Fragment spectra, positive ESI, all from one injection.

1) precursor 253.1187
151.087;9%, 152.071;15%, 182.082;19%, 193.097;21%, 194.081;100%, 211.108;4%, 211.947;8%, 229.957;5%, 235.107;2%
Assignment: Likely formula C12H16N2O4 ([M+H]+, ion C12H17N2O4+). Class: Pyridines and derivatives. Observed at 9.6 min.
Ranked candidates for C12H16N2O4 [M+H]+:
- 20% CC(=O)NCc1c(COC(C)=O)cnc(C)c1O (in silico)
- 3% CC(=O)NCc1c(CO)cnc(C)c1OC(C)=O
- 77% something else
Peak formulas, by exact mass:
- 151.087: C8H11N2O+ (loss of C4H6O3)
- 152.071: C8H10NO2+ (loss of C4H7NO2)
- 182.082: C9H12NO3+ (loss of C3H5NO)
- 193.097: C10H13N2O2+ (loss of C2H4O2)
- 194.081: C10H12NO3+ (loss of C2H5NO)

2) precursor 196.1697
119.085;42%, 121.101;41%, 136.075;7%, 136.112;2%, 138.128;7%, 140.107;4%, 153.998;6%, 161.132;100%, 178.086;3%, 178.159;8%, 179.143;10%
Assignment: Ion formula C12H22NO+; adduct and structure open. Observed at 9.7 min.
Peak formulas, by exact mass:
- 119.085: C9H11+ (loss of C3H11NO)
- 121.101: C9H13+ (loss of C3H9NO)
- 138.128: C9H16N+ (loss of C3H6O)
- 161.132: C12H17+ (loss of H2O + NH3)
- 178.159: C12H20N+ (loss of H2O)
- 179.143: C12H19O+ (loss of NH3)

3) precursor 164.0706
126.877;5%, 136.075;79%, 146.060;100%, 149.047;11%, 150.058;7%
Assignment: Likely formula C9H9NO2 ([M+H]+, ion C9H10NO2+). Observed at 11.2 min.
Ranked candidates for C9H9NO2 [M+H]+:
- 25% 3-methyl-3,7-dihydro-1H-indole-2,6-dione, CC1C(=O)NC2=C1C=CC(=O)C2
- 8% O=CNC=Cc1ccc(O)cc1
- 8% 1,6,7,8-tetrahydroquinoline-2,5-dione, O=C1CCCc2[nH]c(=O)ccc21
- 59% something else
Peak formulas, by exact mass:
- 136.075: C8H10NO+ (loss of CO)
- 146.060: C9H8NO+ (loss of H2O)

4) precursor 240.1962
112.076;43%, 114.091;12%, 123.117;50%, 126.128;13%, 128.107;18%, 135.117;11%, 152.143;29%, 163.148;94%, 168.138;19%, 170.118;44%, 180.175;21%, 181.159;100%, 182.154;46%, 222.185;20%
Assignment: Ion formula C14H26NO2+; adduct and structure open. Observed at 16.1 min.
Peak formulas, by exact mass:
- 112.076: C6H10NO+ (loss of C8H16O)
- 114.091: C6H12NO+ (loss of C8H14O)
- 123.117: C9H15+ (loss of C5H11NO2)
- 126.128: C8H16N+ (loss of C6H10O2)
- 128.107: C7H14NO+ (loss of C7H12O)
- 135.117: C10H15+ (loss of C4H11NO2)
- 152.143: C10H18N+ (loss of C4H8O2)
- 163.148: C12H19+ (loss of C2H7NO2)
- 168.138: C10H18NO+ (loss of C4H8O)
- 170.118: C9H16NO2+ (loss of C5H10)
- 180.175: C12H22N+ (loss of C2H4O2)
- 181.159: C12H21O+ (loss of C2H5NO)
- 182.154: C11H20NO+ (loss of C3H6O)
- 222.185: C14H24NO+ (loss of H2O)

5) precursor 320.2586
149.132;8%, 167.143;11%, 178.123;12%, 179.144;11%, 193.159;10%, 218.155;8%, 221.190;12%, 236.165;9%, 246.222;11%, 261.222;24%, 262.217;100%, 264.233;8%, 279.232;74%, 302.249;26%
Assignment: Ion formula C20H34NO2+; adduct and structure open. Observed at 21.3 min.
Peak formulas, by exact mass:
- 149.132: C11H17+ (loss of C9H17NO2)
- 167.143: C11H19O+ (loss of C9H15NO)
- 178.123: C11H16NO+ (loss of C9H18O)
- 179.144: C12H19O+ (loss of C8H15NO)
- 193.159: C13H21O+ (loss of C7H13NO)
- 218.155: C14H20NO+ (loss of C6H14O)
- 221.190: C15H25O+ (loss of C5H9NO)
- 236.165: C14H22NO2+ (loss of C6H12)
- 246.222: C17H28N+ (loss of C3H6O2)
- 261.222: C18H29O+ (loss of C2H5NO)
- 262.217: C17H28NO+ (loss of C3H6O)
- 264.233: C17H30NO+ (loss of C3H4O)
- 279.232: C18H31O2+ (loss of C2H3N)
- 302.249: C20H32NO+ (loss of H2O)

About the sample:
Organism: Actinomycetes
Extract: ethyl acetate
Study: T ISH SEVEN STRAIN MODELLING
Repository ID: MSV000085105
